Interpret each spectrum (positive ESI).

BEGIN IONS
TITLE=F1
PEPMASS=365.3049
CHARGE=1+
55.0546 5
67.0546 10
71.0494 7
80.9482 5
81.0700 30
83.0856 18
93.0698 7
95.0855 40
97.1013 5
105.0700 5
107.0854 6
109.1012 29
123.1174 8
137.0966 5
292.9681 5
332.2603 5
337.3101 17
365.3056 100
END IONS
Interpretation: Ion formula C23H41O3+; adduct and structure open. Estimated probability 0.98. tR 7.5 min.
Assigned peaks: m/z 55.0546 C4H7+ | m/z 67.0546 C5H7+ | m/z 71.0494 C4H7O+ | m/z 81.0700 C6H9+ | m/z 83.0856 C6H11+ | m/z 93.0698 C7H9+ | m/z 95.0855 C7H11+ | m/z 97.1013 C7H13+ | m/z 105.0700 C8H9+ | m/z 107.0854 C8H11+ | m/z 109.1012 C8H13+ | m/z 123.1174 C9H15+ | m/z 137.0966 C9H13O+ | m/z 337.3101 C22H41O2+ (CO lost) | m/z 365.3056 C23H41O3+ precursor

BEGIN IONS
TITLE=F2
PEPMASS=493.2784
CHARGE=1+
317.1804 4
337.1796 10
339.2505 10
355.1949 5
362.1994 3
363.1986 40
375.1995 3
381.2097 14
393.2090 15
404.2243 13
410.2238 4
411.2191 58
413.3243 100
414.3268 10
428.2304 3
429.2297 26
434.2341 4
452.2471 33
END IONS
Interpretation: Unknown. tR 7.6 min.

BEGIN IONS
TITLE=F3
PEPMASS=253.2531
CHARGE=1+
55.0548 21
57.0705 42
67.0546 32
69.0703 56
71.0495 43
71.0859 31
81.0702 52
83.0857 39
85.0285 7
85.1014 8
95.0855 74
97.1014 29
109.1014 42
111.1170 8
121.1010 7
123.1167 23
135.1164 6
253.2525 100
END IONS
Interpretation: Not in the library, but it fragments like FOH 18:2 offset by -14.0157 = -CH2. Likely C17H32O, observed as [M+H]+. Probably one CH2 fewer (demethylated form or lower homolog); the site is not known. Treat the relationship as a lead only. tR 7.6 min.
Assigned peaks: m/z 55.0548 C4H7+ | m/z 57.0705 C4H9+ | m/z 67.0546 C5H7+ | m/z 69.0703 C5H9+ | m/z 71.0495 C4H7O+ | m/z 71.0859 C5H11+ | m/z 81.0702 C6H9+ | m/z 83.0857 C6H11+ | m/z 85.1014 C6H13+ | m/z 95.0855 C7H11+ | m/z 97.1014 C7H13+ | m/z 109.1014 C8H13+ | m/z 111.1170 C8H15+ | m/z 123.1167 C9H15+ | m/z 253.2525 C17H33O+ precursor

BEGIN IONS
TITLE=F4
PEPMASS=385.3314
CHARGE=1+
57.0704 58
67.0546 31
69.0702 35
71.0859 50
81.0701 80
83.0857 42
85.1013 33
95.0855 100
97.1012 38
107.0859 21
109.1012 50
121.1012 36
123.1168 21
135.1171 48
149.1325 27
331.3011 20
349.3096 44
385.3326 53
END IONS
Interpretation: Likely formula C23H44O4 ([M+H]+, ion C23H45O4+). Likely class: Fatty Acyls. Estimated probability 0.77. tR 8.2 min.
Candidates for C23H44O4 [M+H]+, with the chance of each: Tricosanedioic acid, O=C(O)CCCCCCCCCCCCCCCCCCCCCC(=O)O, p=0.07 | something else, p=0.93
Assigned peaks: m/z 57.0704 C4H9+ | m/z 67.0546 C5H7+ | m/z 69.0702 C5H9+ | m/z 71.0859 C5H11+ | m/z 81.0701 C6H9+ | m/z 83.0857 C6H11+ | m/z 85.1013 C6H13+ | m/z 95.0855 C7H11+ | m/z 97.1012 C7H13+ | m/z 107.0859 C8H11+ | m/z 109.1012 C8H13+ | m/z 121.1012 C9H13+ | m/z 123.1168 C9H15+ | m/z 135.1171 C10H15+ | m/z 149.1325 C11H17+ | m/z 349.3096 C23H41O2+ (2 H2O lost) | m/z 385.3326 C23H45O4+ precursor

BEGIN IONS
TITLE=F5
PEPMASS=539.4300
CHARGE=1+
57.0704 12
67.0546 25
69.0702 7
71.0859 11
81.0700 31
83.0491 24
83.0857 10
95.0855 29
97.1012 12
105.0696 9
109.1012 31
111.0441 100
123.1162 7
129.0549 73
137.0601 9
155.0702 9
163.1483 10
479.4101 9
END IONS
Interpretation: Best formula C32H58O6 as [M+H]+; not identified further. tR 8.4 min.
Assigned peaks: m/z 57.0704 C4H9+ | m/z 67.0546 C5H7+ | m/z 69.0702 C5H9+ | m/z 71.0859 C5H11+ | m/z 81.0700 C6H9+ | m/z 83.0491 C5H7O+ | m/z 83.0857 C6H11+ | m/z 95.0855 C7H11+ | m/z 97.1012 C7H13+ | m/z 105.0696 C8H9+ | m/z 109.1012 C8H13+ | m/z 111.0441 C6H7O2+ | m/z 123.1162 C9H15+ | m/z 129.0549 C6H9O3+ | m/z 137.0601 C8H9O2+ | m/z 155.0702 C8H11O3+ | m/z 163.1483 C12H19+ | m/z 479.4101 C30H55O4+ (C2H4O2 lost)

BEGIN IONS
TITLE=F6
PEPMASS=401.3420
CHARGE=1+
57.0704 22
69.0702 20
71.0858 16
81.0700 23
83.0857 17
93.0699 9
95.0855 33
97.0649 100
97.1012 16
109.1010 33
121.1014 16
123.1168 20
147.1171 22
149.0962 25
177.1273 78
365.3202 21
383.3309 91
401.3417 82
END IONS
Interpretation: Formula C27H44O2, ion [M+H]+. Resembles 7-alpha-hydroxy-4-cholesten-3-one (CC(C)CCCC(C)C1CCC2C3C(O)CC4=CC(=O)CCC4(C)C3CCC12C) but not peak for peak; possibly an isomer. The spectrum does not separate it from 7alpha-Hydroxy-4-cholesten-3-one (CC(C)CCCC(C)C1CCC2C3C(O)C=C4CC(=O)CCC4(C)C3CCC12C). tR 8.7 min.
Assigned peaks: m/z 71.0858 C5H11+ | m/z 81.0700 C6H9+ | m/z 83.0857 C6H11+ | m/z 93.0699 C7H9+ | m/z 95.0855 C7H11+ | m/z 97.0649 C6H9O+ | m/z 109.1010 C8H13+ | m/z 123.1168 C9H15+ | m/z 149.0962 C10H13O+ | m/z 177.1273 C12H17O+ | m/z 365.3202 C27H41+ (2 H2O lost) | m/z 383.3309 C27H43O+ (H2O lost) | m/z 401.3417 C27H45O2+ precursor

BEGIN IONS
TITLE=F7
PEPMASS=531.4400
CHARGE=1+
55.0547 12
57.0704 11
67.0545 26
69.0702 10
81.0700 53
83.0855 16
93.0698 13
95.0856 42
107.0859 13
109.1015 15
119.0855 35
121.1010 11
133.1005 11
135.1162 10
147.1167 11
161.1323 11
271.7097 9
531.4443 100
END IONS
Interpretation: Tentative composition C34H59O4+. Estimated probability 0.62. tR 9.2 min.
Assigned peaks: m/z 55.0547 C4H7+ | m/z 57.0704 C4H9+ | m/z 67.0545 C5H7+ | m/z 69.0702 C5H9+ | m/z 81.0700 C6H9+ | m/z 83.0855 C6H11+ | m/z 93.0698 C7H9+ | m/z 95.0856 C7H11+ | m/z 107.0859 C8H11+ | m/z 109.1015 C8H13+ | m/z 119.0855 C9H11+ | m/z 121.1010 C9H13+ | m/z 133.1005 C10H13+ | m/z 135.1162 C10H15+ | m/z 147.1167 C11H15+ | m/z 161.1323 C12H17+ | m/z 531.4443 C34H59O4+ precursor

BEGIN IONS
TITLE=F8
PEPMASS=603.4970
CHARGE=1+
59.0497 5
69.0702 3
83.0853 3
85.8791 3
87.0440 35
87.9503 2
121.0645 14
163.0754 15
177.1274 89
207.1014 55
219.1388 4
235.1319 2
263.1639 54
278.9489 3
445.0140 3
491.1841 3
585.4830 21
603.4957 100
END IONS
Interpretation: Formula only (level 4): C38H66O5, [M+H]+. tR 9.3 min.
Assigned peaks: m/z 59.0497 C3H7O+ | m/z 87.0440 C4H7O2+ | m/z 121.0645 C8H9O+ | m/z 163.0754 C10H11O2+ | m/z 177.1274 C12H17O+ | m/z 207.1014 C12H15O3+ | m/z 219.1388 C14H19O2+ | m/z 263.1639 C16H23O3+ | m/z 603.4957 C38H67O5+ precursor

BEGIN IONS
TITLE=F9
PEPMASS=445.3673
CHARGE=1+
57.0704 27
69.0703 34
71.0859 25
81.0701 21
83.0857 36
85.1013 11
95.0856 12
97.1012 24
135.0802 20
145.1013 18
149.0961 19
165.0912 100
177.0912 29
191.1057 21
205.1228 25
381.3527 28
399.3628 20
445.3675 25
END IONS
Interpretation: Ion formula C29H49O3+; adduct and structure open. Likely class: Prenol lipids. Estimated probability 1.00. tR 9.4 min.
Assigned peaks: m/z 57.0704 C4H9+ | m/z 69.0703 C5H9+ | m/z 71.0859 C5H11+ | m/z 81.0701 C6H9+ | m/z 83.0857 C6H11+ | m/z 85.1013 C6H13+ | m/z 95.0856 C7H11+ | m/z 97.1012 C7H13+ | m/z 135.0802 C9H11O+ | m/z 145.1013 C11H13+ | m/z 149.0961 C10H13O+ | m/z 165.0912 C10H13O2+ | m/z 177.0912 C11H13O2+ | m/z 205.1228 C13H17O2+ | m/z 381.3527 C28H45+ (CH2O2 + H2O lost) | m/z 399.3628 C28H47O+ (CH2O2 lost) | m/z 445.3675 C29H49O3+ precursor

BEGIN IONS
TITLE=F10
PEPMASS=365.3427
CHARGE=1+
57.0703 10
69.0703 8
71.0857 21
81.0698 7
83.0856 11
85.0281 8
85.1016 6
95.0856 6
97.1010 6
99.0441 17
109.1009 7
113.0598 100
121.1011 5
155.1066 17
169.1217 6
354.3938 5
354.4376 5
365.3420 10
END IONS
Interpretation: Ion formula C24H45O2+; adduct and structure open. Estimated probability 0.98. tR 9.6 min.
Assigned peaks: m/z 57.0703 C4H9+ | m/z 69.0703 C5H9+ | m/z 71.0857 C5H11+ | m/z 81.0698 C6H9+ | m/z 83.0856 C6H11+ | m/z 85.0281 C4H5O2+ | m/z 85.1016 C6H13+ | m/z 95.0856 C7H11+ | m/z 97.1010 C7H13+ | m/z 99.0441 C5H7O2+ | m/z 109.1009 C8H13+ | m/z 113.0598 C6H9O2+ | m/z 121.1011 C9H13+ | m/z 155.1066 C9H15O2+ | m/z 169.1217 C10H17O2+ | m/z 365.3420 C24H45O2+ precursor

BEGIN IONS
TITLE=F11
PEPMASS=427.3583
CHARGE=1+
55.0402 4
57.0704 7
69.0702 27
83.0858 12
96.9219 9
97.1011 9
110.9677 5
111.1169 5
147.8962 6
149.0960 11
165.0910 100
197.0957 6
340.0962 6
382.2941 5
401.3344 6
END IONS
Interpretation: Ion formula C29H47O2+; adduct and structure open. Estimated probability 1.00. tR 9.8 min.
Candidates for C29H46O2 [M+H]+, with the chance of each: CC(C)=CCCC(C)=CCCC(C)CCCC1(C)CCc2c(C)c(O)c(C)c(C)c2O1, p=0.41 | CC(C)=CCCC(C)=CCCC(C)=CCCC(C)CCc1c(C)c(O)c(C)c(C)c1O, p=0.06 | something else, p=0.53
Assigned peaks: m/z 57.0704 C4H9+ | m/z 69.0702 C5H9+ | m/z 83.0858 C6H11+ | m/z 97.1011 C7H13+ | m/z 111.1169 C8H15+ | m/z 149.0960 C10H13O+ | m/z 165.0910 C10H13O2+ | m/z 197.0957 C14H13O+

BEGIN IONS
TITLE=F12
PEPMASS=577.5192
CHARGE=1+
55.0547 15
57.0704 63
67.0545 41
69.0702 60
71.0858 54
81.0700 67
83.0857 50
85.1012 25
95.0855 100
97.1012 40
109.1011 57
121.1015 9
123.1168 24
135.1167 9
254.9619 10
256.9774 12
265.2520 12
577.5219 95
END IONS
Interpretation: Ion formula C37H69O4+; adduct and structure open. Likely class: Glycerolipids. Estimated probability 1.00. tR 10.2 min.
Assigned peaks: m/z 55.0547 C4H7+ | m/z 57.0704 C4H9+ | m/z 67.0545 C5H7+ | m/z 69.0702 C5H9+ | m/z 71.0858 C5H11+ | m/z 81.0700 C6H9+ | m/z 83.0857 C6H11+ | m/z 85.1012 C6H13+ | m/z 95.0855 C7H11+ | m/z 97.1012 C7H13+ | m/z 109.1011 C8H13+ | m/z 121.1015 C9H13+ | m/z 123.1168 C9H15+ | m/z 135.1167 C10H15+ | m/z 265.2520 C18H33O+ | m/z 577.5219 C37H69O4+ precursor

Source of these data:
Sample origin: Mus musculus
Mass spectrometer: Q Exactive
Sample metadata: health: healthy; material: serum; strain: C57BL/6N; extract: methanol-water (4:1); method: C18 reverse phase, positive mode, Q Exactive; treatment: control (no sleep deprivation)
Data set: ONR Primary - plasma
